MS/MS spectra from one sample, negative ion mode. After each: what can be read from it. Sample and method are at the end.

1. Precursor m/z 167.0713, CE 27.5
69.0345	26	C4H5O- loss of C5H6O2
71.0138	6	C3H3O2- loss of C6H8O
79.0553	8	C6H7- loss of C3H4O3
81.0344	11	C5H5O- loss of C4H6O2
83.0500	9	C5H7O- loss of C4H4O2
84.0216	6
85.0293	8	C4H5O2- loss of C5H6O
91.0554	8	C7H7- loss of C2H4O3
93.0346	31	C6H5O- loss of C3H6O2
95.0138	10	C5H3O2- loss of C4H8O
95.0503	19	C6H7O- loss of C3H4O2
97.0295	12	C5H5O2- loss of C4H6O
97.0659	15	C6H9O- loss of C3H2O2
98.0374	9
99.0456	8	C5H7O2- loss of C4H4O
105.0709	5	C8H9- loss of CH2O3
107.0503	100	C7H7O- loss of C2H4O2
108.0216	32	C6H4O2-•
109.0661	19	C7H9O- loss of C2H2O2
110.0373	5
111.0815	60	C7H11O- loss of C2O2
121.0659	24	C8H9O- loss of CH2O2
123.0090	9
123.0452	47	C7H7O2- loss of C2H4O
123.0814	14	C8H11O- loss of CO2
124.0167	25	C6H4O3-•
125.0607	5	C7H9O2- loss of C2H2O
135.0453	26	C8H7O2- loss of CH4O
137.0244	17	C7H5O3- loss of C2H6
138.0325	5
139.0399	8	C7H7O3- loss of C2H4
139.0765	85	C8H11O2- loss of CO
149.0608	45	C9H9O2- loss of H2O
152.0114	57
152.0474	11	C8H8O3-•
167.0714	73	C9H11O3- (precursor)
The ion is C9H11O3-.

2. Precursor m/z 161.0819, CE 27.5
71.0138	15	C3H3O2- loss of C4H10O2
71.0501	35	C4H7O- loss of C3H6O3
73.0294	2
85.0294	3
87.0451	21	C4H7O2- loss of C3H6O2
99.0452	96	C5H7O2- loss of C2H6O2
115.0401	55	C5H7O3- loss of C2H6O
115.0765	12	C6H11O2- loss of CH2O2
117.0558	37	C5H9O3- loss of C2H4O
161.0819	100	C7H13O4- (precursor)
The ion is C7H13O4-.

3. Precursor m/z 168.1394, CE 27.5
58.0298	100	C2H4NO-
125.0246	6
168.1391	7	C10H18NO- (precursor)
Likely formula C10H19NO ([M-H]-, ion C10H18NO-).

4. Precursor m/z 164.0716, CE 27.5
72.0091	39	C2H2NO2- loss of C7H8
75.0087	2
87.0087	10
91.0553	2	C7H7- (*Cc1ccccc1)
103.0553	5
105.0193	8
119.0503	3
120.0535	4
121.0295	8
147.0452	100	C9H7O2- loss of NH3
148.0486	4
150.0324	7
164.0715	40	C9H10NO2- (precursor)
Putatively Phenylalanine (C9H11NO2, [M-H]-): NC(Cc1ccccc1)C(=O)O A positional isomer or stereoisomer could give the same spectrum. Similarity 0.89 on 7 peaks.

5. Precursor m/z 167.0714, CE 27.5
69.0346	10	C4H5O- loss of C5H6O2
71.0138	4	C3H3O2- loss of C6H8O
80.0267	4
81.0345	11	C5H5O- loss of C4H6O2
83.0139	5	C4H3O2- loss of C5H8O
83.0502	7	C5H7O- loss of C4H4O2
84.0217	9
85.0296	10	C4H5O2- loss of C5H6O
95.0139	13	C5H3O2- loss of C4H8O
95.0503	13	C6H7O- loss of C3H4O2
97.0295	11	C5H5O2- loss of C4H6O
97.0658	18	C6H9O- loss of C3H2O2
98.0373	8
99.0454	5	C5H7O2- loss of C4H4O
105.0712	4	C8H9- loss of CH2O3
107.0503	4	C7H7O- loss of C2H4O2
108.0217	26	C6H4O2-•
109.0658	13	C7H9O- loss of C2H2O2
110.0371	8
111.0815	52	C7H11O- loss of C2O2
112.0167	22	C5H4O3-•
121.0297	4
121.0659	22	C8H9O- loss of CH2O2
123.0090	7
123.0453	32	C7H7O2- loss of C2H4O
123.0817	13	C8H11O- loss of CO2
124.0166	29	C6H4O3-•
124.0530	4
134.0375	6
137.0247	4
137.0607	5	C8H9O2- loss of CH2O
139.0402	5	C7H7O3- loss of C2H4
139.0765	100	C8H11O2- loss of CO
149.0608	61	C9H9O2- loss of H2O
152.0114	39
167.0714	58	C9H11O3- (precursor)
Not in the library, but it fragments like Terrein (CC=CC1=CC(=O)C(O)C1O) offset by +14.0157 = +CH2. So [M-H]- of C9H12O3. Suggests one more CH2 (methylated form or homolog). The scaffold is a hypothesis. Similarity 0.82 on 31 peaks.

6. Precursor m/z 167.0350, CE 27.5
55.0189	6	C3H3O-
67.0189	2
68.9982	3
69.0346	6	C4H5O- loss of C4H2O3
71.0502	17
79.0189	3
80.0268	2
81.0346	100	C5H5O- loss of C3H2O3
82.0380	3
83.0139	17	C4H3O2- loss of C4H4O2
84.0216	5
93.0343	4
95.0139	3
95.0503	40	C6H7O- loss of C2O3
97.0295	49	C5H5O2- loss of C3H2O2
99.0452	88
100.0484	2
105.0345	4
108.0218	11	C6H4O2-•
121.0296	2
123.0090	2
123.0453	27	C7H7O2- loss of CO2
124.0163	4
125.0244	20	C6H5O3- loss of C2H2O
137.0241	2
138.0322	2
139.0401	35	C7H7O3- loss of CO
149.0244	3
152.0115	19	C7H4O4-•
167.0350	88	C8H7O4- (precursor)
Likely formula C8H8O4 ([M-H]-, ion C8H7O4-).

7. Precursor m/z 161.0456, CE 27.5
55.0186	3
57.0345	23	C3H5O-
59.0138	21	C2H3O2-
69.0345	5
69.9089	5
71.0138	14
71.0502	51	C4H7O- loss of C2H2O4
72.9930	5
73.0294	15	C3H5O2- loss of C3H4O3
83.0136	6
85.0295	20	C4H5O2- loss of C2H4O3
87.0087	52	C3H3O3- loss of C3H6O2
97.0295	6
99.0086	7
99.0452	87	C5H7O2- loss of CH2O3
101.0244	100	C4H5O3- loss of C2H4O2
102.0277	2
115.0402	17	C5H7O3- loss of CH2O2
115.0767	2
117.0558	16	C5H9O3- loss of CO2
125.0243	5
143.0349	58	C6H7O4- loss of H2O
144.0385	3
161.0455	62	C6H9O5- (precursor)
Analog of 3-Hydroxyglutaric acid (O=C(O)CC(O)CC(=O)O); mass difference +14.0157, +CH2. Formula C6H10O5, [M-H]-. The formula is firmer than the structure. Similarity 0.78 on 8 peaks.

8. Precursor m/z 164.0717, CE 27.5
72.0091	42	C2H2NO2- loss of C7H8
75.0087	3
87.0087	12
91.0553	2
93.0346	3
103.0553	4
105.0194	7
119.0502	7	C8H7O- loss of CH3NO
120.0536	25
121.0295	28	C7H5O2- loss of C2H5N
137.0243	4
147.0452	100	C9H7O2- loss of NH3
148.0487	5
149.0245	3
150.0322	3
164.0716	48	C9H10NO2- (precursor)
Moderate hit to Phenylalanine, NC(Cc1ccccc1)C(=O)O; C9H11NO2 as [M-H]-. The formula is firmer than the structure. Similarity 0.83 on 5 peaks.

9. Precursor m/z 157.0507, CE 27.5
57.0345	3
68.9980	2
69.0345	3
71.0139	3
83.0500	2
84.9931	19	C3HO3- loss of C4H8O
85.0294	2
85.0659	20	C5H9O- loss of C2O3
113.0609	100	C6H9O2- loss of CO2
113.0973	3
114.0564	2
114.0640	4
125.0605	4
127.0038	13	C5H3O4- loss of C2H6
128.9833	3
129.0558	50	C6H9O3- loss of CO
157.0506	59	C7H9O4- (precursor)
Likely formula C7H10O4 ([M-H]-, ion C7H9O4-).

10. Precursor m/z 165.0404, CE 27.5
59.0137	9	C2H3O2-
71.0138	7	C3H3O2- loss of C2H6O4
72.9930	6	C2HO3- loss of C3H8O3
73.0293	3
75.0087	16	C2H3O3- loss of C3H6O3
87.0087	100	C3H3O3- loss of C2H6O3
89.0244	3
99.0087	10	C4H3O3- loss of CH6O3
101.0245	3
105.0193	75	C3H5O4- loss of C2H4O2
117.0189	3
121.0296	10
135.0299	2
147.0299	8	C5H7O5- loss of H2O
150.0322	4
165.0403	46	C5H9O6- (precursor)
The ion is C5H9O6-.

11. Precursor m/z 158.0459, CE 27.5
57.0345	8	C3H5O-
66.0349	27	C4H4N- loss of C2H4O4
68.0505	26	C4H6N- loss of C2H2O4
69.0344	3
71.0139	2
72.0091	29	C2H2NO2- loss of C4H6O2
84.0456	3
85.0296	3
86.0248	3
86.0613	2
96.0455	38	C5H6NO- loss of CH2O3
97.0295	14	C5H5O2- loss of CH3NO2
113.0246	3
114.0561	100	C5H8NO2- loss of CO2
115.0593	2
140.0354	18	C6H6NO3- loss of H2O
158.0460	30	C6H8NO4- (precursor)
Formula C6H9NO4 ([M-H]-), rings plus double bonds: 3. No structure assigned.

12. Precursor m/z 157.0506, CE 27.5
57.0344	3
59.0138	10	C2H3O2- loss of C5H6O2
68.9982	3
69.0344	7	C4H5O- loss of C3H4O3
71.0137	4	C3H3O2- loss of C4H6O2
83.0138	3
83.0503	3
84.9930	31	C3HO3- loss of C4H8O
85.0294	5	C4H5O2- loss of C3H4O2
85.0658	22	C5H9O- loss of C2O3
95.0500	3
99.0087	3
111.0090	2
111.0815	6
112.9223	3
113.0608	100	C6H9O2- loss of CO2
113.0971	7
114.0568	4
114.0639	3
115.0300	2
127.0037	20	C5H3O4- loss of C2H6
128.9829	5
129.0558	54	C6H9O3- loss of CO
130.0587	3
139.0765	4
157.0507	60	C7H9O4- (precursor)
Likely formula C7H10O4 ([M-H]-, ion C7H9O4-).

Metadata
Source given for the study: Saraca dives
Acquired on: Q Exactive
Title: Reference metabolome of Saraca dives, several tissues, redundant spectra removed
